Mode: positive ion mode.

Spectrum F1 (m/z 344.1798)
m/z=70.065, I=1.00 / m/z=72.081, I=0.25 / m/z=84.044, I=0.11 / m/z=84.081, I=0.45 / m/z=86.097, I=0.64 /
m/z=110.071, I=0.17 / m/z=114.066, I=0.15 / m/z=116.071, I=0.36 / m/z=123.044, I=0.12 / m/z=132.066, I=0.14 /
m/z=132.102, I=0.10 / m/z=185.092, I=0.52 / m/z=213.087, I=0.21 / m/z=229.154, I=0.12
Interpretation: Likely formula C15H25N3O6 ([M+H]+, ion C15H26N3O6+). Confidence 0.90. It comes off at 1.4 min.
Peak formulas, by exact mass: m/z 70.065 C4H8N+; m/z 72.081 C4H10N+; m/z 84.044 C4H6NO+; m/z 84.081 C5H10N+; m/z 86.097 C5H12N+; m/z 110.071 C5H8N3+; m/z 114.066 C4H8N3O+; m/z 116.071 C5H10NO2+; m/z 123.044 C7H7O2+; m/z 132.066 C5H10NO3+; m/z 132.102 C6H14NO2+; m/z 185.092 C8H13N2O3+; m/z 213.087 C9H13N2O4+; m/z 229.154 C11H21N2O3+
Chance of each structure for C15H25N3O6 [M+H]+: Asp-Pro-Ile, CCC(C)C(NC(=O)C1CCCN1C(=O)C(N)CC(=O)O)C(=O)O, p=10%; not listed, p=90%

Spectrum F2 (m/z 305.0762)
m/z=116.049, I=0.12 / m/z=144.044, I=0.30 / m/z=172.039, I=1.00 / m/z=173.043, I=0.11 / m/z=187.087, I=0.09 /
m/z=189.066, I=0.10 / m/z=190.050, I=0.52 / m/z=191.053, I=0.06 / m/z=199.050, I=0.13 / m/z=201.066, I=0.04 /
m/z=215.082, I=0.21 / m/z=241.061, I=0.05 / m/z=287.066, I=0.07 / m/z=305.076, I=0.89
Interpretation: Composition C14H13N2O6+; not identified further. Class: Carboxylic acids and derivatives. Confidence 1.00. It comes off at 1.5 min.
Peak formulas, by exact mass: m/z 116.049 C8H6N+; m/z 144.044 C9H6NO+; m/z 172.039 C10H6NO2+; m/z 187.087 C11H11N2O+; m/z 189.066 C10H9N2O2+; m/z 190.050 C10H8NO3+; m/z 199.050 C11H7N2O2+; m/z 201.066 C11H9N2O2+; m/z 215.082 C12H11N2O2+ (C2H2O4 lost); m/z 241.061 C13H9N2O3+ (CH2O2 + H2O lost); m/z 287.066 C14H11N2O5+ (H2O lost); m/z 305.076 C14H13N2O6+ (precursor)

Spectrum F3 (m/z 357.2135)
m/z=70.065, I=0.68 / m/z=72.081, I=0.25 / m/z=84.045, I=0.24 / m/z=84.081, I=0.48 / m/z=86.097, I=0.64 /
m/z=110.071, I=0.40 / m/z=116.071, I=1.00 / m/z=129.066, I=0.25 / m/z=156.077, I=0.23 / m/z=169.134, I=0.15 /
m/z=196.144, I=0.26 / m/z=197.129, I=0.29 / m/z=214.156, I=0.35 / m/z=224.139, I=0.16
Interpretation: Likely formula C16H28N4O5 ([M+H]+, ion C16H29N4O5+). Confidence 0.97. It comes off at 1.5 min.
Peak formulas, by exact mass: m/z 70.065 C4H8N+; m/z 72.081 C4H10N+; m/z 84.045 C4H6NO+; m/z 84.081 C5H10N+; m/z 86.097 C5H12N+; m/z 110.071 C5H8N3+; m/z 116.071 C5H10NO2+; m/z 129.066 C5H9N2O2+; m/z 156.077 C6H10N3O2+; m/z 169.134 C9H17N2O+; m/z 196.144 C10H18N3O+; m/z 197.129 C10H17N2O2+; m/z 214.156 C10H20N3O2+; m/z 224.139 C11H18N3O2+
Chance of each structure for C16H28N4O5 [M+H]+: Gln-Ile-Pro, CCC(C)C(NC(=O)C(N)CCC(N)=O)C(=O)N1CCCC1C(=O)O, p=14%; Gln-Leu-Pro, CC(C)CC(NC(=O)C(N)CCC(N)=O)C(=O)N1CCCC1C(=O)O, p=8%; not listed, p=78%

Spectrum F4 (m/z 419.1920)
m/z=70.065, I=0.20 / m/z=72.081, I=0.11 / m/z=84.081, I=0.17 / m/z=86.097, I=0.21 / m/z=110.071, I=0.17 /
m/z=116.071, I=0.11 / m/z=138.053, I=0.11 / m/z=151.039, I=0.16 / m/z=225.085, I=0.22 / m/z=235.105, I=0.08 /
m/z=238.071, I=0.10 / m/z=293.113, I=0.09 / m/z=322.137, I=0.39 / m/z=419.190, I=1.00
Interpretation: Likely formula C18H28N4O6 ([M+Na]+, ion C18H28N4NaO6+). Confidence 0.92. It comes off at 1.5 min.
Peak formulas, by exact mass: m/z 70.065 C4H8N+; m/z 72.081 C4H10N+; m/z 84.081 C5H10N+; m/z 86.097 C5H12N+; m/z 110.071 C5H8N3+; m/z 116.071 C5H10NO2+; m/z 138.053 C5H9NNaO2+; m/z 151.039 C8H7O3+; m/z 225.085 C8H14N2NaO4+; m/z 235.105 C10H16N2NaO3+; m/z 238.071 C11H12NO5+; m/z 322.137 C13H21N3NaO5+ (C5H7NO lost); m/z 419.190 C18H28N4NaO6+ (precursor)

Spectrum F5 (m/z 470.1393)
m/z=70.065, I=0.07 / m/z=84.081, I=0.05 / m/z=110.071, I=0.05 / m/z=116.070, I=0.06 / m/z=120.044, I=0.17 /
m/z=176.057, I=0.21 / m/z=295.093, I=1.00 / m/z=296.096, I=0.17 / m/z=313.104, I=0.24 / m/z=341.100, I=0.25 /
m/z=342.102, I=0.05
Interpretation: Likely formula C20H19N7O7 ([M+H]+, ion C20H20N7O7+). Confidence 0.99. It comes off at 1.5 min.
Peak formulas, by exact mass: m/z 70.065 C4H8N+; m/z 84.081 C5H10N+; m/z 110.071 C5H8N3+; m/z 116.070 C5H10NO2+; m/z 120.044 C7H6NO+; m/z 176.057 C7H6N5O+; m/z 341.100 C15H13N6O4+
Chance of each structure for C20H19N7O7 [M+H]+: N=c1nc(O)c2nc(CN(C=O)c3ccc(C(=O)NC(CCC(=O)O)C(=O)O)cc3)cnc2[nH]1, p=45%; not listed, p=55%

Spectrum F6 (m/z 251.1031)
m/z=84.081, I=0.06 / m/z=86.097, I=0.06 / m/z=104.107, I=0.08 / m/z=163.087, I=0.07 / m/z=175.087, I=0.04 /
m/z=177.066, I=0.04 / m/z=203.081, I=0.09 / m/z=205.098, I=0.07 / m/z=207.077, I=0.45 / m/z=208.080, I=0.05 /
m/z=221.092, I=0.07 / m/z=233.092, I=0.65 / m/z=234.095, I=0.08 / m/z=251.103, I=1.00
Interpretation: Composition C12H15N2O4+; not identified further. Confidence 0.96. It comes off at 1.5 min.
Peak formulas, by exact mass: m/z 84.081 C5H10N+; m/z 163.087 C9H11N2O+ (C3H4O3 lost); m/z 175.087 C10H11N2O+ (C2H4O3 lost); m/z 177.066 C9H9N2O2+ (C3H6O2 lost); m/z 203.081 C11H11N2O2+ (CH4O2 lost); m/z 205.098 C11H13N2O2+ (CH2O2 lost); m/z 207.077 C10H11N2O3+ (C2H4O lost); m/z 221.092 C11H13N2O3+ (CH2O lost); m/z 233.092 C12H13N2O3+ (H2O lost); m/z 251.103 C12H15N2O4+ (precursor)

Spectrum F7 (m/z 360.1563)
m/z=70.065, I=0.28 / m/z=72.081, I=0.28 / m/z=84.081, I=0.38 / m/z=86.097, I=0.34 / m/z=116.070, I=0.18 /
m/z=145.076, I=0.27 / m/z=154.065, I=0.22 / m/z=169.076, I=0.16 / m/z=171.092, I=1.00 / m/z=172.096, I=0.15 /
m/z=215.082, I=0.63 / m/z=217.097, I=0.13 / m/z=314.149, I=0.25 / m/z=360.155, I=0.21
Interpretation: Likely formula C18H21N3O5 ([M+H]+, ion C18H22N3O5+). Confidence 0.91. It comes off at 1.5 min.
Peak formulas, by exact mass: m/z 70.065 C4H8N+; m/z 72.081 C4H10N+; m/z 84.081 C5H10N+; m/z 86.097 C5H12N+; m/z 116.070 C5H10NO2+; m/z 145.076 C9H9N2+; m/z 154.065 C11H8N+; m/z 169.076 C11H9N2+; m/z 171.092 C11H11N2+; m/z 215.082 C12H11N2O2+; m/z 217.097 C12H13N2O2+; m/z 314.149 C17H20N3O3+ (CH2O2 lost); m/z 360.155 C18H22N3O5+ (precursor)
Chance of each structure for C18H21N3O5 [M+H]+: CC(C)C(NC(=O)C1Cc2c([nH]c3ccccc23)C(C(=O)O)N1)C(=O)O (in silico), p=10%; not listed, p=90%

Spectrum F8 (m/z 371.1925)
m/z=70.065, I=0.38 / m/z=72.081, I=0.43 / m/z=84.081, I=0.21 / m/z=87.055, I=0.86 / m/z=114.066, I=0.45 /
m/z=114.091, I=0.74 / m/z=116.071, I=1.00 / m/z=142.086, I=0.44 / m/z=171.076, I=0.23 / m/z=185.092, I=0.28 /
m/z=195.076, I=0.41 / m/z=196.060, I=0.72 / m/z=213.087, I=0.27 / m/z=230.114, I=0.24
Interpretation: Likely formula C16H26N4O6 ([M+H]+, ion C16H27N4O6+). Confidence 0.98. It comes off at 1.6 min.
Peak formulas, by exact mass: m/z 70.065 C4H8N+; m/z 72.081 C4H10N+; m/z 84.081 C5H10N+; m/z 87.055 C3H7N2O+; m/z 114.066 C4H8N3O+; m/z 114.091 C6H12NO+; m/z 116.071 C5H10NO2+; m/z 142.086 C7H12NO2+; m/z 171.076 C7H11N2O3+; m/z 185.092 C8H13N2O3+; m/z 195.076 C9H11N2O3+; m/z 196.060 C9H10NO4+; m/z 213.087 C9H13N2O4+; m/z 230.114 C9H16N3O4+
Chance of each structure for C16H26N4O6 [M+H]+: CC(=O)NC(C(=O)NC(CC(N)=O)C(=O)N1CCCC1C(=O)O)C(C)C (in silico), p=10%; not listed, p=90%

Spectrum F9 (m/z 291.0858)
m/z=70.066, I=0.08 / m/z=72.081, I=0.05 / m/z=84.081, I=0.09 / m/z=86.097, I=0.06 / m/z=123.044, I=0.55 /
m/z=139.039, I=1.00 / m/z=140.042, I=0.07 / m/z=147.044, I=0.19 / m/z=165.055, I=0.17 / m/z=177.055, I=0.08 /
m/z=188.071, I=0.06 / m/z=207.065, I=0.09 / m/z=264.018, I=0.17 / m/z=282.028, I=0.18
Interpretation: Tentative: epicatechin (C15H14O6, [M+H]+), Oc1cc(O)c2c(c1)OC(c1ccc(O)c(O)c1)C(O)C2, or a close isomer. The isomer 3`,4,4`,5,7-Pentahydroxyflavan (Oc1cc(O)c2c(c1)OC(c1ccc(O)c(O)c1)CC2O) fits about as well. It comes off at 1.6 min.
Peak formulas, by exact mass: m/z 123.044 C7H7O2+; m/z 139.039 C7H7O3+; m/z 147.044 C9H7O2+; m/z 165.055 C9H9O3+; m/z 177.055 C10H9O3+; m/z 207.065 C11H11O4+ (C4H4O2 lost)

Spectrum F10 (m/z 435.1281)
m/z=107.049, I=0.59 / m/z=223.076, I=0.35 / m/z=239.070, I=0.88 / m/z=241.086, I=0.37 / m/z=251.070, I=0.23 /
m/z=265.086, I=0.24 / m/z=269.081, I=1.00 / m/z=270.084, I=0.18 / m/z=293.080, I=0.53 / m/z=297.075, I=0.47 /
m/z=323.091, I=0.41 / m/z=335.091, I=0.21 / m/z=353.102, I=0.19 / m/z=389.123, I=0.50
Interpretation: Likely formula C21H22O10 ([M+H]+, ion C21H23O10+). Confidence 0.96. It comes off at 1.6 min.
Peak formulas, by exact mass: m/z 107.049 C7H7O+; m/z 223.076 C15H11O2+; m/z 239.070 C15H11O3+; m/z 241.086 C15H13O3+; m/z 251.070 C16H11O3+; m/z 265.086 C17H13O3+; m/z 269.081 C16H13O4+; m/z 293.080 C18H13O4+; m/z 297.075 C17H13O5+; m/z 323.091 C19H15O5+; m/z 335.091 C20H15O5+; m/z 353.102 C20H17O6+ (CH6O4 lost); m/z 389.123 C20H21O8+ (CH2O2 lost)
Chance of each structure for C21H22O10 [M+H]+: O=C1c2ccc(O)c(C3OC(CO)C(O)C(O)C3O)c2OC1(O)Cc1ccc(O)cc1, p=24%; not listed, p=76%

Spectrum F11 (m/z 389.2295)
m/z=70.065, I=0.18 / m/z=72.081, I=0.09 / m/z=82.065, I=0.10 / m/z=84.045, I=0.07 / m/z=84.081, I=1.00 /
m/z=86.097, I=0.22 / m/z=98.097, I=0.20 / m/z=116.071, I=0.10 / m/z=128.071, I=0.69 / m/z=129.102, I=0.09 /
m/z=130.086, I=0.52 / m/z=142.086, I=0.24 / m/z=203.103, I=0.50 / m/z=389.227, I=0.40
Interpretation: Likely formula C18H32N2O7 ([M+H]+, ion C18H33N2O7+). Confidence 0.94. It comes off at 1.6 min.
Peak formulas, by exact mass: m/z 70.065 C4H8N+; m/z 72.081 C4H10N+; m/z 82.065 C5H8N+; m/z 84.045 C4H6NO+; m/z 84.081 C5H10N+; m/z 86.097 C5H12N+; m/z 98.097 C6H12N+; m/z 116.071 C5H10NO2+; m/z 128.071 C6H10NO2+; m/z 129.102 C6H13N2O+; m/z 130.086 C6H12NO2+; m/z 142.086 C7H12NO2+; m/z 203.103 C8H15N2O4+; m/z 389.227 C18H33N2O7+ (precursor)

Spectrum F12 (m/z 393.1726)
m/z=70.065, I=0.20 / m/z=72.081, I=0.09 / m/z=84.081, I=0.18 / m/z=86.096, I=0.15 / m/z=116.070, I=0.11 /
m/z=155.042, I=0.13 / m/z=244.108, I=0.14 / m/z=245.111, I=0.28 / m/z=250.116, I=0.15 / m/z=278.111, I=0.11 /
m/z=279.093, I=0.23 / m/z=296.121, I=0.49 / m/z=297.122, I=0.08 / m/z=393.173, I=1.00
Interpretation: Likely formula C16H26N4O6 ([M+Na]+, ion C16H26N4NaO6+). Confidence 0.96. It comes off at 1.6 min.
Peak formulas, by exact mass: m/z 70.065 C4H8N+; m/z 72.081 C4H10N+; m/z 84.081 C5H10N+; m/z 86.096 C5H12N+; m/z 116.070 C5H10NO2+; m/z 155.042 C4H8N2NaO3+; m/z 244.108 C13H14N3O2+; m/z 245.111 C8H18N2NaO5+; m/z 250.116 C10H17N3NaO3+; m/z 278.111 C11H17N3NaO4+; m/z 296.121 C11H19N3NaO5+ (C5H7NO lost); m/z 393.173 C16H26N4NaO6+ (precursor)

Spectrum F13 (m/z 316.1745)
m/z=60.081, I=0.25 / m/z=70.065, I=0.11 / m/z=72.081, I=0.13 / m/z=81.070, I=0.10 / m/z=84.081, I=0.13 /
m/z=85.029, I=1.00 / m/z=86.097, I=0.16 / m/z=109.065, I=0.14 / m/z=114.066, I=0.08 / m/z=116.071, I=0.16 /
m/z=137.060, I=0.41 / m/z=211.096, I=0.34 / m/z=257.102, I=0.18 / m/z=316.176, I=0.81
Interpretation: CAR 8:2;O2, C15H25NO6, [M+H]+; acylcarnitine by its class-specific fragments. It comes off at 1.7 min.
Peak formulas, by exact mass: m/z 60.081 C3H10N+; m/z 70.065 C4H8N+; m/z 72.081 C4H10N+; m/z 81.070 C6H9+; m/z 84.081 C5H10N+; m/z 85.029 C4H5O2+; m/z 86.097 C5H12N+; m/z 109.065 C7H9O+; m/z 116.071 C5H10NO2+; m/z 137.060 C8H9O2+; m/z 211.096 C11H15O4+; m/z 257.102 C12H17O6+ (C3H9N lost); m/z 316.176 C15H26NO6+ (precursor)

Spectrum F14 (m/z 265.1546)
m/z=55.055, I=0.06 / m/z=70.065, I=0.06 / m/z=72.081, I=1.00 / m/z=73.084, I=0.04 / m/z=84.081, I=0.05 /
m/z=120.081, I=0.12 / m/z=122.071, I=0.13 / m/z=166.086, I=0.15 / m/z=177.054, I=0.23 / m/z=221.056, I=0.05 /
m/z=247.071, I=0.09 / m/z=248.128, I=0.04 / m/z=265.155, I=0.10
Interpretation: Tentative: Valylphenylalanine (C14H20N2O3, [M+H]+), CC(C)C(N)C(=O)NC(Cc1ccccc1)C(=O)O, or a close isomer. It comes off at 1.7 min.
Peak formulas, by exact mass: m/z 55.055 C4H7+; m/z 70.065 C4H8N+; m/z 72.081 C4H10N+; m/z 84.081 C5H10N+; m/z 120.081 C8H10N+; m/z 166.086 C9H12NO2+ (C5H9NO lost); m/z 265.155 C14H21N2O3+ (precursor)

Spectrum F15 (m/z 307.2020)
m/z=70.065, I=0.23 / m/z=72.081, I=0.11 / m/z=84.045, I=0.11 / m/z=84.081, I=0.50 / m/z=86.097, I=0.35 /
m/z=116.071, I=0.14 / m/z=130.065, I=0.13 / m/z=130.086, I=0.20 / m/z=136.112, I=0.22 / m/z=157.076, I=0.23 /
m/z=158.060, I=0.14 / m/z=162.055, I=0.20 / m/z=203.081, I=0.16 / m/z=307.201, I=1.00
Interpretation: Composition C17H27N2O3+; not identified further. Confidence 0.99. It comes off at 1.7 min.
Peak formulas, by exact mass: m/z 70.065 C4H8N+; m/z 72.081 C4H10N+; m/z 84.045 C4H6NO+; m/z 84.081 C5H10N+; m/z 86.097 C5H12N+; m/z 116.071 C5H10NO2+; m/z 130.065 C9H8N+; m/z 130.086 C6H12NO2+; m/z 136.112 C9H14N+; m/z 157.076 C10H9N2+; m/z 158.060 C10H8NO+; m/z 162.055 C9H8NO2+; m/z 307.201 C17H27N2O3+ (precursor)
Chance of each structure for C17H26N2O3 [M+H]+: CC(=O)NC(CCCCNCCCc1ccccc1)C(=O)O (in silico), p=9%; 2-amino-6-[4-(4-methylphenyl)butanoylamino]hexanoic acid, Cc1ccc(CCCC(=O)NCCCCC(N)C(=O)O)cc1, p=4%; not listed, p=87%

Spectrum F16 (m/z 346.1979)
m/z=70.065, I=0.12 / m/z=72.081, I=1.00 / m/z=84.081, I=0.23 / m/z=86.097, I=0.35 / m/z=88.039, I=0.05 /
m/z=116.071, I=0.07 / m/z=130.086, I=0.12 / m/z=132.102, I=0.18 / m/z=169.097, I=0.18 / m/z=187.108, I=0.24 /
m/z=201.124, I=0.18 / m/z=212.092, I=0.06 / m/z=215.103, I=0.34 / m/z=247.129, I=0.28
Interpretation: Likely formula C15H27N3O6 ([M+H]+, ion C15H28N3O6+). Confidence 0.97. It comes off at 1.7 min.
Peak formulas, by exact mass: m/z 70.065 C4H8N+; m/z 72.081 C4H10N+; m/z 84.081 C5H10N+; m/z 86.097 C5H12N+; m/z 88.039 C3H6NO2+; m/z 116.071 C5H10NO2+; m/z 130.086 C6H12NO2+; m/z 132.102 C6H14NO2+; m/z 169.097 C8H13N2O2+; m/z 187.108 C8H15N2O3+; m/z 201.124 C9H17N2O3+; m/z 212.092 C10H14NO4+; m/z 215.103 C9H15N2O4+; m/z 247.129 C10H19N2O5+ (C5H9NO lost)
Chance of each structure for C15H27N3O6 [M+H]+: Val-Asp-Ile, CCC(C)C(NC(=O)C(CC(=O)O)NC(=O)C(N)C(C)C)C(=O)O, p=9%; Val-Asp-Leu, CC(C)CC(NC(=O)C(CC(=O)O)NC(=O)C(N)C(C)C)C(=O)O, p=7%; not listed, p=84%

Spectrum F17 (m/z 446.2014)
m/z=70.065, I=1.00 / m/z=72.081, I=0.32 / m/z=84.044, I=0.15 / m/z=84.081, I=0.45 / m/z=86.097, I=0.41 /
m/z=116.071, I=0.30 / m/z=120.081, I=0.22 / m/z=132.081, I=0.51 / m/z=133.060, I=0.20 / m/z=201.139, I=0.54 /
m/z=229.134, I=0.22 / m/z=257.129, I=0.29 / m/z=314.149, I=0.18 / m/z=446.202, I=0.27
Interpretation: Likely formula C21H27N5O6 ([M+H]+, ion C21H28N5O6+). Confidence 0.97. It comes off at 1.7 min.
Peak formulas, by exact mass: m/z 70.065 C4H8N+; m/z 72.081 C4H10N+; m/z 84.044 C4H6NO+; m/z 84.081 C5H10N+; m/z 86.097 C5H12N+; m/z 116.071 C5H10NO2+; m/z 120.081 C8H10N+; m/z 132.081 C9H10N+; m/z 133.060 C4H9N2O3+; m/z 201.139 C13H17N2+; m/z 229.134 C14H17N2O+; m/z 257.129 C15H17N2O2+; m/z 314.149 C17H20N3O3+; m/z 446.202 C21H28N5O6+ (precursor)

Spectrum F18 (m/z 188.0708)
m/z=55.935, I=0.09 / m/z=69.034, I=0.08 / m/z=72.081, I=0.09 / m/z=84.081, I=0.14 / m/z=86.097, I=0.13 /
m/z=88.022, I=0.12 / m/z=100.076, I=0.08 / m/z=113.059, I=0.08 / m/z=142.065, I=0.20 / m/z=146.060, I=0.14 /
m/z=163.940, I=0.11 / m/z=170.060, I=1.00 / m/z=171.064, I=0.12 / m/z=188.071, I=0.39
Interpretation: Composition C11H10NO2+; not identified further. Possibly formed in the source. Confidence 1.00. It comes off at 1.7 min.
Peak formulas, by exact mass: m/z 69.034 C4H5O+; m/z 142.065 C10H8N+ (CH2O2 lost); m/z 146.060 C9H8NO+ (C2H2O lost); m/z 170.060 C11H8NO+ (H2O lost); m/z 188.071 C11H10NO2+ (precursor)

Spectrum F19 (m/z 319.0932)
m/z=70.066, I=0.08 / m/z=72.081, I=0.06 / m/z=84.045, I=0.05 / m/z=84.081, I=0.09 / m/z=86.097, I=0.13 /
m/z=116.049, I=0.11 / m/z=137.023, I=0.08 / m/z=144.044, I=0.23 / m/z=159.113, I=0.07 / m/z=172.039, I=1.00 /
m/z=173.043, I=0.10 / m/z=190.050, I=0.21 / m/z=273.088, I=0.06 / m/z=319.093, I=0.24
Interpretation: Likely formula C15H14N2O6 ([M+H]+, ion C15H15N2O6+). Confidence 0.96. It comes off at 1.7 min.
Peak formulas, by exact mass: m/z 70.066 C4H8N+; m/z 84.045 C4H6NO+; m/z 84.081 C5H10N+; m/z 116.049 C8H6N+; m/z 137.023 C7H5O3+; m/z 144.044 C9H6NO+; m/z 172.039 C10H6NO2+; m/z 190.050 C10H8NO3+; m/z 273.088 C14H13N2O4+ (CH2O2 lost); m/z 319.093 C15H15N2O6+ (precursor)
Chance of each structure for C15H14N2O6 [M+H]+: N#CC(=Cc1ccc(O)cc1)C(=O)NC(CCC(=O)O)C(=O)O (in silico), p=12%; O=C(O)CCC(NC(=O)c1cc(=O)[nH]c2ccccc12)C(=O)O (in silico), p=7%; not listed, p=81%

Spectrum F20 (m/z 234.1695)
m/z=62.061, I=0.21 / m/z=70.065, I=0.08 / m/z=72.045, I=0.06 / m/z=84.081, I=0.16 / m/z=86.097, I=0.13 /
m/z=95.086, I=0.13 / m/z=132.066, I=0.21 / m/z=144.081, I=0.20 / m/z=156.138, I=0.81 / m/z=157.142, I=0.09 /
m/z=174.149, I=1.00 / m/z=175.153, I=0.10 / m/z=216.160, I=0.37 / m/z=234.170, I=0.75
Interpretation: Likely formula C11H23NO4 ([M+H]+, ion C11H24NO4+). Confidence 0.98. It comes off at 1.7 min.
Peak formulas, by exact mass: m/z 62.061 C2H8NO+; m/z 70.065 C4H8N+; m/z 72.045 C3H6NO+; m/z 84.081 C5H10N+; m/z 86.097 C5H12N+; m/z 95.086 C7H11+; m/z 132.066 C5H10NO3+; m/z 156.138 C9H18NO+ (C2H6O3 lost); m/z 174.149 C9H20NO2+ (C2H4O2 lost); m/z 216.160 C11H22NO3+ (H2O lost); m/z 234.170 C11H24NO4+ (precursor)
Chance of each structure for C11H23NO4 [M+H]+: CCCCCC(O)C(CC(=O)O)NCCO (in silico), p=11%; not listed, p=89%

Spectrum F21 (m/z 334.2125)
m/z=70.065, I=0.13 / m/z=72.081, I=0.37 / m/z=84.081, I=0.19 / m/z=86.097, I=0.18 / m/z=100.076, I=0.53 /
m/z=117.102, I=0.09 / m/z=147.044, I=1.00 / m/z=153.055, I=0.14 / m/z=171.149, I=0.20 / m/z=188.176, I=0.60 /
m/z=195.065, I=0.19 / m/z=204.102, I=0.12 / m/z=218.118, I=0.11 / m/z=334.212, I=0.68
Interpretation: Likely formula C18H27N3O3 ([M+H]+, ion C18H28N3O3+). Confidence 0.96. It comes off at 1.7 min.
Peak formulas, by exact mass: m/z 70.065 C4H8N+; m/z 72.081 C4H10N+; m/z 84.081 C5H10N+; m/z 86.097 C5H12N+; m/z 100.076 C5H10NO+; m/z 117.102 C5H13N2O+; m/z 147.044 C9H7O2+; m/z 153.055 C8H9O3+; m/z 171.149 C9H19N2O+; m/z 188.176 C9H22N3O+; m/z 204.102 C12H14NO2+; m/z 218.118 C13H16NO2+; m/z 334.212 C18H28N3O3+ (precursor)
Chance of each structure for C18H27N3O3 [M+H]+: CC(=O)NCCCNCCCCNC(=O)C=Cc1ccc(O)cc1 (in silico), p=19%; not listed, p=81%

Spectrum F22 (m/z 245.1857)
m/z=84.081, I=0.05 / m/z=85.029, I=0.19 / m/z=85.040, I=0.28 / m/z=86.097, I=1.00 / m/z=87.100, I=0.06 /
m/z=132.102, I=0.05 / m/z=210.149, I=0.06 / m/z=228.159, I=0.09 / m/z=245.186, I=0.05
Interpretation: Likely formula C12H24N2O3 ([M+H]+, ion C12H25N2O3+). Class: Carboxylic acids and derivatives. Confidence 0.95. It comes off at 1.7 min.
Peak formulas, by exact mass: m/z 84.081 C5H10N+; m/z 85.029 C4H5O2+; m/z 85.040 C3H5N2O+; m/z 86.097 C5H12N+; m/z 132.102 C6H14NO2+; m/z 210.149 C12H20NO2+ (H2O + NH3 lost); m/z 228.159 C12H22NO3+ (NH3 lost); m/z 245.186 C12H25N2O3+ (precursor)
Chance of each structure for C12H24N2O3 [M+H]+: H-Leu-Ile-OH, CCC(C)C(NC(=O)C(N)CC(C)C)C(=O)O, p=7%; Leucylleucine, CC(C)CC(N)C(=O)NC(CC(C)C)C(=O)O, p=5%; not listed, p=88%

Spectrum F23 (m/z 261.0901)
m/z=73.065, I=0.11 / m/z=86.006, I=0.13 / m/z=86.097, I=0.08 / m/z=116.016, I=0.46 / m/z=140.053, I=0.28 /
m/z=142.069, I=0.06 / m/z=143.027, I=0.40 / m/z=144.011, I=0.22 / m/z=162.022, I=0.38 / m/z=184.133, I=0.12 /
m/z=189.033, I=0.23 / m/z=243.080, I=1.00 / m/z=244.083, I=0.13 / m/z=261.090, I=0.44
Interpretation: Likely formula C10H16N2O4S ([M+H]+, ion C10H17N2O4S+). Confidence 0.79. It comes off at 1.8 min.
Peak formulas, by exact mass: m/z 73.065 C4H9O+; m/z 86.006 C3H4NS+; m/z 86.097 C5H12N+; m/z 116.016 C4H6NOS+; m/z 140.053 C7H10NS+; m/z 142.069 C7H12NS+; m/z 143.027 C5H7N2OS+; m/z 144.011 C5H6NO2S+; m/z 162.022 C5H8NO3S+ (C5H9NO lost); m/z 189.033 C6H9N2O3S+ (C4H8O lost); m/z 243.080 C10H15N2O3S+ (H2O lost); m/z 261.090 C10H17N2O4S+ (precursor)

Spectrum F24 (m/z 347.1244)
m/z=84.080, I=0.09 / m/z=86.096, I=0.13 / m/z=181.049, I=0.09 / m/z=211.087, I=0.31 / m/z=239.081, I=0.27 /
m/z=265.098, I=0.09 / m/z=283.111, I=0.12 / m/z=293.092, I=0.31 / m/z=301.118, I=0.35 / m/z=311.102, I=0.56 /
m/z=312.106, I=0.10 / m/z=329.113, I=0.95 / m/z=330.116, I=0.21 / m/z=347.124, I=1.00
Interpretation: Likely formula C17H18N2O6 ([M+H]+, ion C17H19N2O6+). Confidence 0.95. It comes off at 1.8 min.
Peak formulas, by exact mass: m/z 84.080 C5H10N+; m/z 86.096 C5H12N+; m/z 181.049 C9H9O4+; m/z 211.087 C13H11N2O+; m/z 239.081 C14H11N2O2+; m/z 265.098 C16H13N2O2+ (CH6O4 lost); m/z 293.092 C17H13N2O3+ (3 H2O lost); m/z 301.118 C16H17N2O4+ (CH2O2 lost); m/z 311.102 C17H15N2O4+ (2 H2O lost); m/z 329.113 C17H17N2O5+ (H2O lost); m/z 347.124 C17H19N2O6+ (precursor)
Chance of each structure for C17H18N2O6 [M+H]+: O=C(O)c1cc2c([nH]c3ccccc32)c(C(O)CC(O)C(O)CO)n1 (in silico), p=13%; O=C(O)C(O)CC(O)C(O)C(O)c1nccc2c1[nH]c1ccccc12 (in silico), p=4%; not listed, p=83%

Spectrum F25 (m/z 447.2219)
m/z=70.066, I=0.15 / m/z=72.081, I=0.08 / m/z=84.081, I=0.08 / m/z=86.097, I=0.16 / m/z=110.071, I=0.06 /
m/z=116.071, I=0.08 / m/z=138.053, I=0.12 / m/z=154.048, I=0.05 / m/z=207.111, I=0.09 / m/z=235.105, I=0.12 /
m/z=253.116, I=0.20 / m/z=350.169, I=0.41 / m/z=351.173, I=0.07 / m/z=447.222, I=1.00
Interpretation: Likely formula C20H32N4O6 ([M+Na]+, ion C20H32N4NaO6+). Confidence 0.93. It comes off at 1.8 min.
Peak formulas, by exact mass: m/z 70.066 C4H8N+; m/z 72.081 C4H10N+; m/z 84.081 C5H10N+; m/z 86.097 C5H12N+; m/z 110.071 C5H8N3+; m/z 116.071 C5H10NO2+; m/z 138.053 C5H9NNaO2+; m/z 154.048 C5H9NNaO3+; m/z 207.111 C9H16N2NaO2+; m/z 235.105 C10H16N2NaO3+; m/z 253.116 C10H18N2NaO4+; m/z 447.222 C20H32N4NaO6+ (precursor)
Chance of each structure for C20H32N4O6 [M+Na]+: CC(=O)NC(C)C(=O)NC(C(=O)N1CCCC1C(=O)N1CCCC1C(=O)O)C(C)C (in silico), p=11%; not listed, p=89%

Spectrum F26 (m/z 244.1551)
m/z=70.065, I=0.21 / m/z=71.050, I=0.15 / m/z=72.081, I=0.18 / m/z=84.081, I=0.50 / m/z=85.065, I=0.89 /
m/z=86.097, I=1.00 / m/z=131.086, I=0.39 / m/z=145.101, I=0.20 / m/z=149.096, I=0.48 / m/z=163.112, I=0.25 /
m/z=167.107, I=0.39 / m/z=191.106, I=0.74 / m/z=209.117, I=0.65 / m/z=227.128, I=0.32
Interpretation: Composition C12H22NO4+; not identified further. Confidence 1.00. It comes off at 1.8 min.
Peak formulas, by exact mass: m/z 71.050 C4H7O+; m/z 85.065 C5H9O+; m/z 131.086 C10H11+; m/z 145.101 C11H13+ (CH9NO4 lost); m/z 149.096 C10H13O+ (C2H9NO3 lost); m/z 163.112 C11H15O+ (CH7NO3 lost); m/z 167.107 C10H15O2+ (C2H7NO2 lost); m/z 191.106 C12H15O2+ (2 H2O + NH3 lost); m/z 209.117 C12H17O3+ (H2O + NH3 lost); m/z 227.128 C12H19O4+ (NH3 lost)

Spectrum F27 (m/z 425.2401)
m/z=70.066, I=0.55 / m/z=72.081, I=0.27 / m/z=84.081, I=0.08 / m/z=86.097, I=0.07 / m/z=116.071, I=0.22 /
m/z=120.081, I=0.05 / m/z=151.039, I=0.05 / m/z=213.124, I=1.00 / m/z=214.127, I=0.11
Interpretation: Composition C20H33N4O6+; not identified further. Class: Polypeptides. Confidence 0.99. It comes off at 1.9 min.
Peak formulas, by exact mass: m/z 70.066 C4H8N+; m/z 72.081 C4H10N+; m/z 84.081 C5H10N+; m/z 86.097 C5H12N+; m/z 116.071 C5H10NO2+; m/z 120.081 C8H10N+; m/z 151.039 C8H7O3+; m/z 213.124 C10H17N2O3+

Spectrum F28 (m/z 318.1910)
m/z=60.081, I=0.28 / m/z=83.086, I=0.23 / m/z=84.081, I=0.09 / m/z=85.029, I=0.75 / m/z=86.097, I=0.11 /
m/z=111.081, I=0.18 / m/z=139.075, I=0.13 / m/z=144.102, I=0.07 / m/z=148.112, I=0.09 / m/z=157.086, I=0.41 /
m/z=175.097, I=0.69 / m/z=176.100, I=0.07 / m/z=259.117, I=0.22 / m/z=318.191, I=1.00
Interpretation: [M+H]+ of CAR 8:1;O2, C15H27NO6 (rule-based lipid annotation). It comes off at 1.9 min.
Peak formulas, by exact mass: m/z 60.081 C3H10N+; m/z 83.086 C6H11+; m/z 84.081 C5H10N+; m/z 85.029 C4H5O2+; m/z 86.097 C5H12N+; m/z 111.081 C7H11O+; m/z 139.075 C8H11O2+; m/z 144.102 C7H14NO2+; m/z 148.112 C10H14N+; m/z 157.086 C8H13O3+; m/z 175.097 C8H15O4+; m/z 259.117 C12H19O6+ (C3H9N lost); m/z 318.191 C15H28NO6+ (precursor)

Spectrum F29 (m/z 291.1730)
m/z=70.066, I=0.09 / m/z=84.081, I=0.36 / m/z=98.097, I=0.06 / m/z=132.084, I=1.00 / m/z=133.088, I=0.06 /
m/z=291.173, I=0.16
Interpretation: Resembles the [M+H]+ spectrum of Met-Leu (CSCCC(N)C(=O)NC(CC(C)C)C(=O)O, m/z 263.1424); the precursor differs by +C2H4. (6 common, 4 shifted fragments) Ion C13H27N2O3S+, neutral C13H26N2O3S. The formula is firmer than the structure. It comes off at 1.9 min.
Peak formulas, by exact mass: m/z 70.066 C4H8N+; m/z 84.081 C5H10N+; m/z 98.097 C6H12N+; m/z 132.084 C6H14NS+; m/z 291.173 C13H27N2O3S+ (precursor)

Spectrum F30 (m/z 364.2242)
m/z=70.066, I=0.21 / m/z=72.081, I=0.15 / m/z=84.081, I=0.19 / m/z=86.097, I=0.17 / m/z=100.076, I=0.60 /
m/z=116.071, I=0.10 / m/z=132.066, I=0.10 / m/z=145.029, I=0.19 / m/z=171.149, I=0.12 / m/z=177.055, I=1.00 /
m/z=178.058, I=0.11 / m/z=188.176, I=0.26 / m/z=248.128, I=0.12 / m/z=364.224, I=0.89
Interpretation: Likely formula C19H29N3O4 ([M+H]+, ion C19H30N3O4+). Confidence 0.91. It comes off at 1.9 min.
Peak formulas, by exact mass: m/z 70.066 C4H8N+; m/z 72.081 C4H10N+; m/z 84.081 C5H10N+; m/z 86.097 C5H12N+; m/z 100.076 C5H10NO+; m/z 116.071 C5H10NO2+; m/z 132.066 C5H10NO3+; m/z 145.029 C9H5O2+; m/z 171.149 C9H19N2O+; m/z 177.055 C10H9O3+; m/z 188.176 C9H22N3O+; m/z 248.128 C14H18NO3+; m/z 364.224 C19H30N3O4+ (precursor)
Chance of each structure for C19H29N3O4 [M+H]+: COc1cc(C=CC(=O)NCCCCNCCCNC(C)=O)ccc1O (in silico), p=12%; COc1cc(C=CC(=O)NCCCNCCCCNC(C)=O)ccc1O (in silico), p=7%; not listed, p=81%

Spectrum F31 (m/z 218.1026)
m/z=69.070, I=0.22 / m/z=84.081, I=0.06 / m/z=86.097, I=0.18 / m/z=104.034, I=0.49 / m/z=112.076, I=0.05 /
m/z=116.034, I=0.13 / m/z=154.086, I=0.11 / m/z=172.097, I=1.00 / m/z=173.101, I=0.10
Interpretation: Likely formula C9H15NO5 ([M+H]+, ion C9H16NO5+). Confidence 0.98. It comes off at 1.9 min.
Peak formulas, by exact mass: m/z 69.070 C5H9+; m/z 84.081 C5H10N+; m/z 86.097 C5H12N+; m/z 104.034 C3H6NO3+; m/z 112.076 C6H10NO+; m/z 116.034 C4H6NO3+; m/z 154.086 C8H12NO2+ (CH2O2 + H2O lost); m/z 172.097 C8H14NO3+ (CH2O2 lost)
Chance of each structure for C9H15NO5 [M+H]+: 2-[(2-carboxyacetyl)amino]-3-methylpentanoic acid, CCC(C)C(NC(=O)CC(=O)O)C(=O)O (in silico), p=19%; not listed, p=81%

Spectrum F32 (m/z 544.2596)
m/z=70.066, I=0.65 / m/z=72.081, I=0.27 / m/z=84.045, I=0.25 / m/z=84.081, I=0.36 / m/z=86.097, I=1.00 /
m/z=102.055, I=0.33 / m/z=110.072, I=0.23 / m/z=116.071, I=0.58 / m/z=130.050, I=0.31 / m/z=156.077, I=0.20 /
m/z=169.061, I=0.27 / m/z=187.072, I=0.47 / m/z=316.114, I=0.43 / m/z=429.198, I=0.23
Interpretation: Likely formula C23H37N5O10 ([M+H]+, ion C23H38N5O10+). Class: Carboxylic acids and derivatives. Confidence 0.97. It comes off at 1.9 min.
Peak formulas, by exact mass: m/z 70.066 C4H8N+; m/z 72.081 C4H10N+; m/z 84.045 C4H6NO+; m/z 84.081 C5H10N+; m/z 86.097 C5H12N+; m/z 102.055 C4H8NO2+; m/z 110.072 C5H8N3+; m/z 116.071 C5H10NO2+; m/z 130.050 C5H8NO3+; m/z 156.077 C6H10N3O2+; m/z 169.061 C7H9N2O3+; m/z 187.072 C7H11N2O4+; m/z 316.114 C12H18N3O7+; m/z 429.198 C18H29N4O8+

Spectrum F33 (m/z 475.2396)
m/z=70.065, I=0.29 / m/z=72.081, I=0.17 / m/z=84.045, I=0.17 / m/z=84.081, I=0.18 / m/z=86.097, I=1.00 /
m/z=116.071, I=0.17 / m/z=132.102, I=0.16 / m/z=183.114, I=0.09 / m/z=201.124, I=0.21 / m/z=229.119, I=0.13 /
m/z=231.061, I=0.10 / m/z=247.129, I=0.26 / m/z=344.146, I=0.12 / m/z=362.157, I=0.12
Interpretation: Likely formula C20H34N4O9 ([M+H]+, ion C20H35N4O9+). Confidence 0.98. It comes off at 1.9 min.
Peak formulas, by exact mass: m/z 70.065 C4H8N+; m/z 72.081 C4H10N+; m/z 84.045 C4H6NO+; m/z 84.081 C5H10N+; m/z 86.097 C5H12N+; m/z 116.071 C5H10NO2+; m/z 132.102 C6H14NO2+; m/z 183.114 C9H15N2O2+; m/z 201.124 C9H17N2O3+; m/z 229.119 C10H17N2O4+; m/z 231.061 C8H11N2O6+; m/z 247.129 C10H19N2O5+; m/z 344.146 C14H22N3O7+; m/z 362.157 C14H24N3O8+

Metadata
Sample origin: Mus musculus
Acquired on: Q Exactive
Preparation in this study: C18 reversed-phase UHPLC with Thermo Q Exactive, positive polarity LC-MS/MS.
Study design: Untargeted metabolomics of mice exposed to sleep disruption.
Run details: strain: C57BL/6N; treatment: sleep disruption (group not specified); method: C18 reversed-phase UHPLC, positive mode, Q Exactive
Data set: ONR MouseStudy
Keywords: Sleep disruption
